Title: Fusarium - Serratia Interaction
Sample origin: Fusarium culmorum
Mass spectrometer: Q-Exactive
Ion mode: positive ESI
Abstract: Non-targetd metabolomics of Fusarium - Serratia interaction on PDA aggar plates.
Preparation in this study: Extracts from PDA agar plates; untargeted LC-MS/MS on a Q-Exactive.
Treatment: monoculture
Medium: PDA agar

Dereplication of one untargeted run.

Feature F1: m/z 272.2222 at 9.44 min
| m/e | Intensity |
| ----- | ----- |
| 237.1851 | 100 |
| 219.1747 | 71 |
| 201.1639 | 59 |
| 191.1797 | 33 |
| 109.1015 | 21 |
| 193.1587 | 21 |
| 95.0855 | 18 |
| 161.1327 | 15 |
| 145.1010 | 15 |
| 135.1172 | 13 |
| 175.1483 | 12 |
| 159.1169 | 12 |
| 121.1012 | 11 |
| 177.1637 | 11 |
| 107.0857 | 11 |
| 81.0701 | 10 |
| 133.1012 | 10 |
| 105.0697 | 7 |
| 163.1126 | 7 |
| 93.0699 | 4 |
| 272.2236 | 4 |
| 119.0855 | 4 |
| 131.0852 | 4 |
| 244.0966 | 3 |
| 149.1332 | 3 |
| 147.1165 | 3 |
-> Likely formula C15H26O3 ([M+NH4]+, ion C15H30NO3+). Estimated probability 0.98.
Peak assignments: 81.0701 C6H9+ | 95.0855 C7H11+ | 105.0697 C8H9+ | 107.0857 C8H11+ | 109.1015 C8H13+ | 121.1012 C9H13+ | 133.1012 C10H13+ | 135.1172 C10H15+ | 145.1010 C11H13+ | 159.1169 C12H15+ | 161.1327 C12H17+ | 175.1483 C13H19+ loss of C2H11NO3 | 177.1637 C13H21+ loss of C2H9NO3 | 191.1797 C14H23+ loss of CH7NO3 | 193.1587 C13H21O+ loss of C2H9NO2 | 201.1639 C15H21+ loss of H9NO3 | 219.1747 C15H23O+ loss of 2 H2O + NH3 | 237.1851 C15H25O2+ loss of H2O + NH3 | 272.2236 C15H30NO3+ (precursor)

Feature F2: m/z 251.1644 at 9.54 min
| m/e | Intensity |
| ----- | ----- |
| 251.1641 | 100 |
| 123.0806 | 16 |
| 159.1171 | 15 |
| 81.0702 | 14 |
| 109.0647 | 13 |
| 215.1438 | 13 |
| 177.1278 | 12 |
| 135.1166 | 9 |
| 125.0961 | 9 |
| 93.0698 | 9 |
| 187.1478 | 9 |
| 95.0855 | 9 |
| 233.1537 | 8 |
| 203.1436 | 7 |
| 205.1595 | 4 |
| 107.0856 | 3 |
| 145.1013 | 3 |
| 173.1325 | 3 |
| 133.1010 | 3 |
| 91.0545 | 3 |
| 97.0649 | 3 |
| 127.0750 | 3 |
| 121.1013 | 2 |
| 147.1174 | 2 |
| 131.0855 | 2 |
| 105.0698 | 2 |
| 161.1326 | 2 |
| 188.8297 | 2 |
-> Likely formula C15H22O3 ([M+H]+, ion C15H23O3+). Estimated probability 0.88.
Peak assignments: 81.0702 C6H9+ | 91.0545 C7H7+ | 93.0698 C7H9+ | 95.0855 C7H11+ | 97.0649 C6H9O+ | 105.0698 C8H9+ | 107.0856 C8H11+ | 109.0647 C7H9O+ | 121.1013 C9H13+ | 123.0806 C8H11O+ | 125.0961 C8H13O+ | 127.0750 C7H11O2+ | 131.0855 C10H11+ | 133.1010 C10H13+ | 135.1166 C10H15+ | 145.1013 C11H13+ | 147.1174 C11H15+ | 159.1171 C12H15+ loss of C3H8O3 | 161.1326 C12H17+ loss of C3H6O3 | 173.1325 C13H17+ loss of C2H6O3 | 177.1278 C12H17O+ loss of C3H6O2 | 187.1478 C14H19+ loss of CH2O2 + H2O | 203.1436 C14H19O+ loss of CH4O2 | 205.1595 C14H21O+ loss of CH2O2 | 215.1438 C15H19O+ loss of 2 H2O | 233.1537 C15H21O2+ loss of H2O | 251.1641 C15H23O3+ (precursor)

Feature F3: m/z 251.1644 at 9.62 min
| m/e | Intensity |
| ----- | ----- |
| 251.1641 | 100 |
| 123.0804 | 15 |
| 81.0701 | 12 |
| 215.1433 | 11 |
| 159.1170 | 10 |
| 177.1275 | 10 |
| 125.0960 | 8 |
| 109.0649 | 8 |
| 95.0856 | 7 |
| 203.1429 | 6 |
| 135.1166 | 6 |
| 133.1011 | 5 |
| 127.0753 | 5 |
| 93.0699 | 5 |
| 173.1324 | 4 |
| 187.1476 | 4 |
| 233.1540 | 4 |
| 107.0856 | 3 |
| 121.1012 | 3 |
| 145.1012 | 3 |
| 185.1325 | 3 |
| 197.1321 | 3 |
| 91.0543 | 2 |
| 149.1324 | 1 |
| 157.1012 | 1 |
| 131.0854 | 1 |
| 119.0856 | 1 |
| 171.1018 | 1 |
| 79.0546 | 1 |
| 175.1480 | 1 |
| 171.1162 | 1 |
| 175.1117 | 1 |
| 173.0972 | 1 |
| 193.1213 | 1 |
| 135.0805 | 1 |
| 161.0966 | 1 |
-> The ion is C15H23O3+. Estimated probability 1.00.
Peak assignments: 79.0546 C6H7+ | 81.0701 C6H9+ | 91.0543 C7H7+ | 93.0699 C7H9+ | 95.0856 C7H11+ | 107.0856 C8H11+ | 109.0649 C7H9O+ | 119.0856 C9H11+ | 121.1012 C9H13+ | 123.0804 C8H11O+ | 125.0960 C8H13O+ | 127.0753 C7H11O2+ | 131.0854 C10H11+ | 133.1011 C10H13+ | 135.1166 C10H15+ | 145.1012 C11H13+ | 149.1324 C11H17+ | 157.1012 C12H13+ loss of C3H10O3 | 159.1170 C12H15+ loss of C3H8O3 | 171.1018 C9H15O3+ loss of C6H8 | 171.1162 C13H15+ loss of C2H8O3 | 173.1324 C13H17+ loss of C2H6O3 | 175.1117 C12H15O+ loss of C3H8O2 | 175.1480 C13H19+ loss of C2H4O3 | 177.1275 C12H17O+ loss of C3H6O2 | 185.1325 C14H17+ loss of CH6O3 | 187.1476 C14H19+ loss of CH2O2 + H2O | 197.1321 C15H17+ loss of 3 H2O | 203.1429 C14H19O+ loss of CH4O2 | 215.1433 C15H19O+ loss of 2 H2O | 233.1540 C15H21O2+ loss of H2O | 251.1641 C15H23O3+ (precursor)

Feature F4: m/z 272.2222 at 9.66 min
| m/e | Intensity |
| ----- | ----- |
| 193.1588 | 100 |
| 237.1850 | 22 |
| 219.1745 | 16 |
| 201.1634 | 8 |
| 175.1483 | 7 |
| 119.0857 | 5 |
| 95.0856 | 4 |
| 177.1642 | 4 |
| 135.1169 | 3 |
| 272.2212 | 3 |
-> Likely formula C15H26O3 ([M+NH4]+, ion C15H30NO3+). Estimated probability 0.98.
Peak assignments: 119.0857 C9H11+ | 175.1483 C13H19+ loss of C2H11NO3 | 193.1588 C13H21O+ loss of C2H9NO2 | 201.1634 C15H21+ loss of H9NO3 | 219.1745 C15H23O+ loss of 2 H2O + NH3 | 237.1850 C15H25O2+ loss of H2O + NH3 | 272.2212 C15H30NO3+ (precursor)

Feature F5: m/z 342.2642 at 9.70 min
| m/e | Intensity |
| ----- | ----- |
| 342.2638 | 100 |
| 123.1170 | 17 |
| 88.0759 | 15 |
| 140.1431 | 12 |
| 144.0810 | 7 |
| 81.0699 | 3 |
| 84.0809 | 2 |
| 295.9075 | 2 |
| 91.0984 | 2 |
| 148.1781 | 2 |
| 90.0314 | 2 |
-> Tentative composition C19H36NO4+. Estimated probability 0.71.
Peak assignments: 81.0699 C6H9+ | 84.0809 C5H10N+ | 88.0759 C4H10NO+ | 123.1170 C9H15+ | 140.1431 C9H18N+ | 144.0810 C10H10N+ | 342.2638 C19H36NO4+ (precursor)

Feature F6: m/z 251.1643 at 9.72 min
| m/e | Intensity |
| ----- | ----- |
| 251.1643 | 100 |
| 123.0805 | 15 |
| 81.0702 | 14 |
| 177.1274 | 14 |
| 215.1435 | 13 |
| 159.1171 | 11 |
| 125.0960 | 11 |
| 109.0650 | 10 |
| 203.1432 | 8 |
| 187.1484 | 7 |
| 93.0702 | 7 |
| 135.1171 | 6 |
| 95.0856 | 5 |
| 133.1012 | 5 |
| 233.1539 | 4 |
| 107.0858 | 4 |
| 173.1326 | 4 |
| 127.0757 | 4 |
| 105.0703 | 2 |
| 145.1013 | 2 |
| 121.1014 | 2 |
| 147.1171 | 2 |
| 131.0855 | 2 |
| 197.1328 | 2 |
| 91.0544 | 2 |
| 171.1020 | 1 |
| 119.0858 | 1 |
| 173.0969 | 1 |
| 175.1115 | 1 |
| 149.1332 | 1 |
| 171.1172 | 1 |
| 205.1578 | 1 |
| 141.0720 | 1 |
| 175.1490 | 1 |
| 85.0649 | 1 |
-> Likely formula C15H22O3 ([M+H]+, ion C15H23O3+). Estimated probability 0.88.
Peak assignments: 81.0702 C6H9+ | 85.0649 C5H9O+ | 91.0544 C7H7+ | 93.0702 C7H9+ | 95.0856 C7H11+ | 105.0703 C8H9+ | 107.0858 C8H11+ | 109.0650 C7H9O+ | 119.0858 C9H11+ | 121.1014 C9H13+ | 123.0805 C8H11O+ | 125.0960 C8H13O+ | 127.0757 C7H11O2+ | 131.0855 C10H11+ | 133.1012 C10H13+ | 135.1171 C10H15+ | 145.1013 C11H13+ | 147.1171 C11H15+ | 149.1332 C11H17+ | 159.1171 C12H15+ loss of C3H8O3 | 171.1020 C9H15O3+ loss of C6H8 | 171.1172 C13H15+ loss of C2H8O3 | 173.0969 C12H13O+ loss of C3H10O2 | 173.1326 C13H17+ loss of C2H6O3 | 175.1115 C12H15O+ loss of C3H8O2 | 175.1490 C13H19+ loss of C2H4O3 | 177.1274 C12H17O+ loss of C3H6O2 | 187.1484 C14H19+ loss of CH2O2 + H2O | 197.1328 C15H17+ loss of 3 H2O | 203.1432 C14H19O+ loss of CH4O2 | 205.1578 C14H21O+ loss of CH2O2 | 215.1435 C15H19O+ loss of 2 H2O | 233.1539 C15H21O2+ loss of H2O | 251.1643 C15H23O3+ (precursor)

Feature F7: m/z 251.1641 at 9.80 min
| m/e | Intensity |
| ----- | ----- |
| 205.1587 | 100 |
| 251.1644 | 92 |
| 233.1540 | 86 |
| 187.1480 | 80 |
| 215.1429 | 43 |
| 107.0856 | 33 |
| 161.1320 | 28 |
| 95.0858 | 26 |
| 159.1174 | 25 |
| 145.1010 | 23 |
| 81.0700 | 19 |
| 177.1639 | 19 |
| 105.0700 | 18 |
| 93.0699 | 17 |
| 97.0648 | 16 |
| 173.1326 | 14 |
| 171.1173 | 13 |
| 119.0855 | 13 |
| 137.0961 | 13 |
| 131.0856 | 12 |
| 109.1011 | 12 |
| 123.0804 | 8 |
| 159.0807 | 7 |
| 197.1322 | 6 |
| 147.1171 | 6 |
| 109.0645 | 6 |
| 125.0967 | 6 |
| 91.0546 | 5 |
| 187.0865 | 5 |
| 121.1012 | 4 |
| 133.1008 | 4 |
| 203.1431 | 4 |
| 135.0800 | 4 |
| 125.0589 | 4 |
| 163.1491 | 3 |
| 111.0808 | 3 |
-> Likely formula C15H22O3 ([M+H]+, ion C15H23O3+). Estimated probability 0.88.
Peak assignments: 81.0700 C6H9+ | 91.0546 C7H7+ | 93.0699 C7H9+ | 95.0858 C7H11+ | 97.0648 C6H9O+ | 105.0700 C8H9+ | 107.0856 C8H11+ | 109.0645 C7H9O+ | 109.1011 C8H13+ | 119.0855 C9H11+ | 121.1012 C9H13+ | 123.0804 C8H11O+ | 125.0967 C8H13O+ | 131.0856 C10H11+ | 133.1008 C10H13+ | 137.0961 C9H13O+ | 145.1010 C11H13+ | 147.1171 C11H15+ | 159.1174 C12H15+ loss of C3H8O3 | 161.1320 C12H17+ loss of C3H6O3 | 171.1173 C13H15+ loss of C2H8O3 | 173.1326 C13H17+ loss of C2H6O3 | 177.1639 C13H21+ loss of C2H2O3 | 187.1480 C14H19+ loss of CH2O2 + H2O | 197.1322 C15H17+ loss of 3 H2O | 205.1587 C14H21O+ loss of CH2O2 | 215.1429 C15H19O+ loss of 2 H2O | 233.1540 C15H21O2+ loss of H2O | 251.1644 C15H23O3+ (precursor)

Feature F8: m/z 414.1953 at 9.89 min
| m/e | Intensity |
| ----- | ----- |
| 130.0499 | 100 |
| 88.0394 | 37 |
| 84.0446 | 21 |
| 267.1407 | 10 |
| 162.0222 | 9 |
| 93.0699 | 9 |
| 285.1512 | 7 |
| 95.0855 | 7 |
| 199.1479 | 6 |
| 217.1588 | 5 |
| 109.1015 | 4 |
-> The ion is C20H32NO6S+. Estimated probability 0.92.
Peak assignments: 84.0446 C4H6NO+ | 88.0394 C3H6NO2+ | 93.0699 C7H9+ | 95.0855 C7H11+ | 130.0499 C5H8NO3+ | 162.0222 C5H8NO3S+ | 199.1479 C15H19+ | 217.1588 C15H21O+ | 267.1407 C15H23O2S+ | 285.1512 C15H25O3S+

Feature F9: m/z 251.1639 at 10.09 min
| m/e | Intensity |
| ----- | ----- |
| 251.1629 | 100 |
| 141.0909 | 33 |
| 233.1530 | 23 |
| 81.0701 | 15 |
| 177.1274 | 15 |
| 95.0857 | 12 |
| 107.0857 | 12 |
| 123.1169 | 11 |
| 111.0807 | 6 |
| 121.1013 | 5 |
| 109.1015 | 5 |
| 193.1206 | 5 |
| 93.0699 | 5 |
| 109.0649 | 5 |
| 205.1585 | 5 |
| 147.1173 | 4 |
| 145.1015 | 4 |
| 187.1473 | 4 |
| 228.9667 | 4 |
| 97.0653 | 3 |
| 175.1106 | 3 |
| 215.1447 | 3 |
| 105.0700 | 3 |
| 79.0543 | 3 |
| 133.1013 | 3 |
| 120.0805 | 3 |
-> The ion is C15H23O3+. Estimated probability 0.99.
Peak assignments: 79.0543 C6H7+ | 81.0701 C6H9+ | 93.0699 C7H9+ | 95.0857 C7H11+ | 97.0653 C6H9O+ | 105.0700 C8H9+ | 107.0857 C8H11+ | 109.0649 C7H9O+ | 109.1015 C8H13+ | 111.0807 C7H11O+ | 121.1013 C9H13+ | 123.1169 C9H15+ | 133.1013 C10H13+ | 141.0909 C8H13O2+ | 145.1015 C11H13+ | 147.1173 C11H15+ | 177.1274 C12H17O+ loss of C3H6O2 | 187.1473 C14H19+ loss of CH2O2 + H2O | 205.1585 C14H21O+ loss of CH2O2 | 233.1530 C15H21O2+ loss of H2O | 251.1629 C15H23O3+ (precursor)

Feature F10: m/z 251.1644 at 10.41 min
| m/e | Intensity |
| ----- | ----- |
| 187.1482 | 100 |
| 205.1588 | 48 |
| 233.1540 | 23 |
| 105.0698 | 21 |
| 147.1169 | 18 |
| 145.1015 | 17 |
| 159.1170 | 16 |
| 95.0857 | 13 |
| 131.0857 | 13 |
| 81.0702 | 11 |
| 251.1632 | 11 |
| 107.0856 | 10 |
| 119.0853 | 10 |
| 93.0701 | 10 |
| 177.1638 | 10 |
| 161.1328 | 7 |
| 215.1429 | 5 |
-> The ion is C15H23O3+. Estimated probability 1.00.
Peak assignments: 81.0702 C6H9+ | 93.0701 C7H9+ | 95.0857 C7H11+ | 105.0698 C8H9+ | 107.0856 C8H11+ | 119.0853 C9H11+ | 131.0857 C10H11+ | 145.1015 C11H13+ | 147.1169 C11H15+ | 159.1170 C12H15+ loss of C3H8O3 | 161.1328 C12H17+ loss of C3H6O3 | 177.1638 C13H21+ loss of C2H2O3 | 187.1482 C14H19+ loss of CH2O2 + H2O | 205.1588 C14H21O+ loss of CH2O2 | 215.1429 C15H19O+ loss of 2 H2O | 233.1540 C15H21O2+ loss of H2O | 251.1632 C15H23O3+ (precursor)

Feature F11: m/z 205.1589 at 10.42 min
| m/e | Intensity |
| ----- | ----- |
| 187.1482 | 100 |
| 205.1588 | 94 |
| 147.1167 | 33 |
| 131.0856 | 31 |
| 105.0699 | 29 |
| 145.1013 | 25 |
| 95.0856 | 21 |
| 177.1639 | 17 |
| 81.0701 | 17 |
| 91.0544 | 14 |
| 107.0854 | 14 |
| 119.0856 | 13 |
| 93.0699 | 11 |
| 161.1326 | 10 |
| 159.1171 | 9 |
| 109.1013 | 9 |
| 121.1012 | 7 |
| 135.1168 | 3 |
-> The ion is C14H21O+. Estimated probability 1.00.
Peak assignments: 81.0701 C6H9+ | 91.0544 C7H7+ | 93.0699 C7H9+ | 95.0856 C7H11+ | 105.0699 C8H9+ | 107.0854 C8H11+ loss of C6H10O | 109.1013 C8H13+ loss of C6H8O | 119.0856 C9H11+ loss of C5H10O | 121.1012 C9H13+ loss of C5H8O | 131.0856 C10H11+ loss of C4H10O | 145.1013 C11H13+ loss of C3H8O | 147.1167 C11H15+ loss of C3H6O | 159.1171 C12H15+ loss of C2H6O | 161.1326 C12H17+ loss of C2H4O | 177.1639 C13H21+ loss of CO | 187.1482 C14H19+ loss of H2O | 205.1588 C14H21O+ (precursor)

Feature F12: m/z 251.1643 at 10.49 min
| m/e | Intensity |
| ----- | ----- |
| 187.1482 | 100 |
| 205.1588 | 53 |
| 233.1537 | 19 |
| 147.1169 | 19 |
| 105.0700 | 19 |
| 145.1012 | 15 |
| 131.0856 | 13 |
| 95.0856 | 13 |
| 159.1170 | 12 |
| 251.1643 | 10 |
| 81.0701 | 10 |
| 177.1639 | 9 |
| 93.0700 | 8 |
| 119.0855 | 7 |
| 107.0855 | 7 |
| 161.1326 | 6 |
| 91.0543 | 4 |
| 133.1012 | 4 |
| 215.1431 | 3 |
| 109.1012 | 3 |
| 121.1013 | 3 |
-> The ion is C15H23O3+. Estimated probability 1.00.
Peak assignments: 81.0701 C6H9+ | 91.0543 C7H7+ | 93.0700 C7H9+ | 95.0856 C7H11+ | 105.0700 C8H9+ | 107.0855 C8H11+ | 119.0855 C9H11+ | 131.0856 C10H11+ | 145.1012 C11H13+ | 147.1169 C11H15+ | 159.1170 C12H15+ loss of C3H8O3 | 161.1326 C12H17+ loss of C3H6O3 | 177.1639 C13H21+ loss of C2H2O3 | 187.1482 C14H19+ loss of CH2O2 + H2O | 205.1588 C14H21O+ loss of CH2O2 | 233.1537 C15H21O2+ loss of H2O | 251.1643 C15H23O3+ (precursor)

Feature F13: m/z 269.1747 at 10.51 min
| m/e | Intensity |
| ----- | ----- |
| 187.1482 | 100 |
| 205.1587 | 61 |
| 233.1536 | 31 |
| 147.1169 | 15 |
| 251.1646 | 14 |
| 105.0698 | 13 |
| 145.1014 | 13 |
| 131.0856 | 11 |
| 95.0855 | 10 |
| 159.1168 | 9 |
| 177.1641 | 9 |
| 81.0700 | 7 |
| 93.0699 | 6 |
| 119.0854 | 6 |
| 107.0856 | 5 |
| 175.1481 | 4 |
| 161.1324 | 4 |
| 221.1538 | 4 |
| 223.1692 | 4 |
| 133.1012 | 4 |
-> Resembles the [M+H]+ spectrum of Zaluzanin C, 15-hydroxy (C=C1C(=O)OC2C1CCC(=C)C1CC(O)C(CO)C12, m/z 265.1434); the precursor differs by +H4. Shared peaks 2, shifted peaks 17. That gives C15H24O4 ([M+H]+). The link is tentative.
Peak assignments: 81.0700 C6H9+ | 93.0699 C7H9+ | 95.0855 C7H11+ | 105.0698 C8H9+ | 119.0854 C9H11+ | 131.0856 C10H11+ | 133.1012 C10H13+ | 145.1014 C11H13+ | 147.1169 C11H15+ | 159.1168 C12H15+ | 161.1324 C12H17+ | 175.1481 C13H19+ loss of C2H6O4 | 177.1641 C13H21+ loss of C2H4O4 | 187.1482 C14H19+ loss of CH6O4 | 205.1587 C14H21O+ loss of CH2O2 + H2O | 221.1538 C14H21O2+ loss of CH4O2 | 223.1692 C14H23O2+ loss of CH2O2 | 233.1536 C15H21O2+ loss of 2 H2O | 251.1646 C15H23O3+ loss of H2O

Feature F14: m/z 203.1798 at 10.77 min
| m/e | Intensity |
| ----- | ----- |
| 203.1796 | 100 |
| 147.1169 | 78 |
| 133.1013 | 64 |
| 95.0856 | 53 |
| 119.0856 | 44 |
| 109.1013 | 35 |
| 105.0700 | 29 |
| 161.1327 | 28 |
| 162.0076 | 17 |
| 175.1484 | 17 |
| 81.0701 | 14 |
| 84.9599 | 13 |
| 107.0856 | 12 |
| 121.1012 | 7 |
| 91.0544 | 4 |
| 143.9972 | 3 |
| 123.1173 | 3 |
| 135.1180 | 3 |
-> The ion is C15H23+. Estimated probability 1.00.
Peak assignments: 81.0701 C6H9+ | 91.0544 C7H7+ | 95.0856 C7H11+ | 105.0700 C8H9+ loss of C7H14 | 107.0856 C8H11+ loss of C7H12 | 109.1013 C8H13+ loss of C7H10 | 119.0856 C9H11+ loss of C6H12 | 121.1012 C9H13+ loss of C6H10 | 123.1173 C9H15+ loss of C6H8 | 133.1013 C10H13+ loss of C5H10 | 147.1169 C11H15+ loss of C4H8 | 161.1327 C12H17+ loss of C3H6 | 175.1484 C13H19+ loss of C2H4 | 203.1796 C15H23+ (precursor)

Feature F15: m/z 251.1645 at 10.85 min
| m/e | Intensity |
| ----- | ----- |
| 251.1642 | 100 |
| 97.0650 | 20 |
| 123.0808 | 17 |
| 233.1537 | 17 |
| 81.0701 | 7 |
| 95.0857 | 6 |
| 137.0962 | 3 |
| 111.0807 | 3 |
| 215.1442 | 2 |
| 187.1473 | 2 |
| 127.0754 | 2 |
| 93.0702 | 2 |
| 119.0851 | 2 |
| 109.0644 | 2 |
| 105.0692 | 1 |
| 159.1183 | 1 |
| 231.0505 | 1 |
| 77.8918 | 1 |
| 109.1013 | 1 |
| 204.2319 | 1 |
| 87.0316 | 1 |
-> Likely formula C15H22O3 ([M+H]+, ion C15H23O3+). Estimated probability 0.95.
Peak assignments: 81.0701 C6H9+ | 93.0702 C7H9+ | 95.0857 C7H11+ | 97.0650 C6H9O+ | 105.0692 C8H9+ | 109.0644 C7H9O+ | 109.1013 C8H13+ | 111.0807 C7H11O+ | 119.0851 C9H11+ | 123.0808 C8H11O+ | 127.0754 C7H11O2+ | 137.0962 C9H13O+ | 187.1473 C14H19+ loss of CH2O2 + H2O | 215.1442 C15H19O+ loss of 2 H2O | 233.1537 C15H21O2+ loss of H2O | 251.1642 C15H23O3+ (precursor)

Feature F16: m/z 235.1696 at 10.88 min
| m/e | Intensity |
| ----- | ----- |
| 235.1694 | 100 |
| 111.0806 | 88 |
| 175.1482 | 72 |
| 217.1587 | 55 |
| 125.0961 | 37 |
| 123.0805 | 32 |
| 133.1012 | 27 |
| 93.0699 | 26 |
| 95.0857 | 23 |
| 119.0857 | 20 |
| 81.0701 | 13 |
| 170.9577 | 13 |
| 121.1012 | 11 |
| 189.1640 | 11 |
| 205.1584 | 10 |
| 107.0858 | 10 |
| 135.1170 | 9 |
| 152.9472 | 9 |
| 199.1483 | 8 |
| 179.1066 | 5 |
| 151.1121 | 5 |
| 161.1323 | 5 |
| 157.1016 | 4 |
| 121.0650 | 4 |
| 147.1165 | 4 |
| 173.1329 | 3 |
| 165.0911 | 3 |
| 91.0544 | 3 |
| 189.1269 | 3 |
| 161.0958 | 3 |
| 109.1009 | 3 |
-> The ion is C15H23O2+. Estimated probability 1.00.
Peak assignments: 81.0701 C6H9+ | 93.0699 C7H9+ | 95.0857 C7H11+ | 107.0858 C8H11+ | 111.0806 C7H11O+ | 119.0857 C9H11+ | 121.0650 C8H9O+ | 121.1012 C9H13+ | 123.0805 C8H11O+ | 125.0961 C8H13O+ | 133.1012 C10H13+ | 135.1170 C10H15+ | 147.1165 C11H15+ loss of C4H8O2 | 151.1121 C10H15O+ loss of C5H8O | 157.1016 C12H13+ loss of C3H10O2 | 161.1323 C12H17+ loss of C3H6O2 | 175.1482 C13H19+ loss of C2H4O2 | 179.1066 C11H15O2+ loss of C4H8 | 189.1640 C14H21+ loss of CH2O2 | 199.1483 C15H19+ loss of 2 H2O | 205.1584 C14H21O+ loss of CH2O | 217.1587 C15H21O+ loss of H2O | 235.1694 C15H23O2+ (precursor)

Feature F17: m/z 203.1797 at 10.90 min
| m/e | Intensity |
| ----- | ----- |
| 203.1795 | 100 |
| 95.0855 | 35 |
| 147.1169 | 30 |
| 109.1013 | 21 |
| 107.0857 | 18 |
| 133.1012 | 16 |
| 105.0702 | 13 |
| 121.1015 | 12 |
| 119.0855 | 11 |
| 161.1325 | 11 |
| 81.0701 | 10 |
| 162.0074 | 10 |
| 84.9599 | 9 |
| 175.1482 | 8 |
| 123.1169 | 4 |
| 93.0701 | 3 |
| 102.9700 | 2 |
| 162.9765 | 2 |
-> The ion is C15H23+. Estimated probability 1.00.
Peak assignments: 81.0701 C6H9+ | 93.0701 C7H9+ | 95.0855 C7H11+ | 105.0702 C8H9+ loss of C7H14 | 107.0857 C8H11+ loss of C7H12 | 109.1013 C8H13+ loss of C7H10 | 119.0855 C9H11+ loss of C6H12 | 121.1015 C9H13+ loss of C6H10 | 123.1169 C9H15+ loss of C6H8 | 133.1012 C10H13+ loss of C5H10 | 147.1169 C11H15+ loss of C4H8 | 161.1325 C12H17+ loss of C3H6 | 175.1482 C13H19+ loss of C2H4 | 203.1795 C15H23+ (precursor)

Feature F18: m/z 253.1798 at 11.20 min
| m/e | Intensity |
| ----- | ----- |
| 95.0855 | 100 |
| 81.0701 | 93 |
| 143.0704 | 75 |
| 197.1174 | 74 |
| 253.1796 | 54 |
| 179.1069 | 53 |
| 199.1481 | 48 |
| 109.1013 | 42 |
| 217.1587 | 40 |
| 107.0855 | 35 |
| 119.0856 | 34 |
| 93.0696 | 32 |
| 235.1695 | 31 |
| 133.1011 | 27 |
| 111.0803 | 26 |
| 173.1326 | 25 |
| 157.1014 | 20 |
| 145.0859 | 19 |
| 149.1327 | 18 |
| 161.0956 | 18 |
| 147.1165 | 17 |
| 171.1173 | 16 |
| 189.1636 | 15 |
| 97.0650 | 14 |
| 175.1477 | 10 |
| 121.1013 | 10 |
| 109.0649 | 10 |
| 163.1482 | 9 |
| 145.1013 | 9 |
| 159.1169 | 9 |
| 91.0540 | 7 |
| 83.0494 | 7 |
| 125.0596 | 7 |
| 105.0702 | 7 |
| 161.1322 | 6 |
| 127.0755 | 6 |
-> Likely formula C15H24O3 ([M+H]+, ion C15H25O3+). Estimated probability 0.91.
Peak assignments: 81.0701 C6H9+ | 83.0494 C5H7O+ | 91.0540 C7H7+ | 93.0696 C7H9+ | 95.0855 C7H11+ | 97.0650 C6H9O+ | 105.0702 C8H9+ | 107.0855 C8H11+ | 109.0649 C7H9O+ | 109.1013 C8H13+ | 111.0803 C7H11O+ | 119.0856 C9H11+ | 121.1013 C9H13+ | 125.0596 C7H9O2+ | 127.0755 C7H11O2+ | 133.1011 C10H13+ | 143.0704 C7H11O3+ | 145.0859 C7H13O3+ | 147.1165 C11H15+ | 149.1327 C11H17+ | 157.1014 C12H13+ loss of C3H12O3 | 159.1169 C12H15+ loss of C3H10O3 | 161.1322 C12H17+ loss of C3H8O3 | 163.1482 C12H19+ loss of C3H6O3 | 171.1173 C13H15+ loss of C2H10O3 | 173.1326 C13H17+ loss of C2H8O3 | 175.1477 C13H19+ loss of C2H6O3 | 179.1069 C11H15O2+ loss of C4H10O | 189.1636 C14H21+ loss of CH2O2 + H2O | 197.1174 C11H17O3+ loss of C4H8 | 199.1481 C15H19+ loss of 3 H2O | 217.1587 C15H21O+ loss of 2 H2O | 235.1695 C15H23O2+ loss of H2O | 253.1796 C15H25O3+ (precursor)
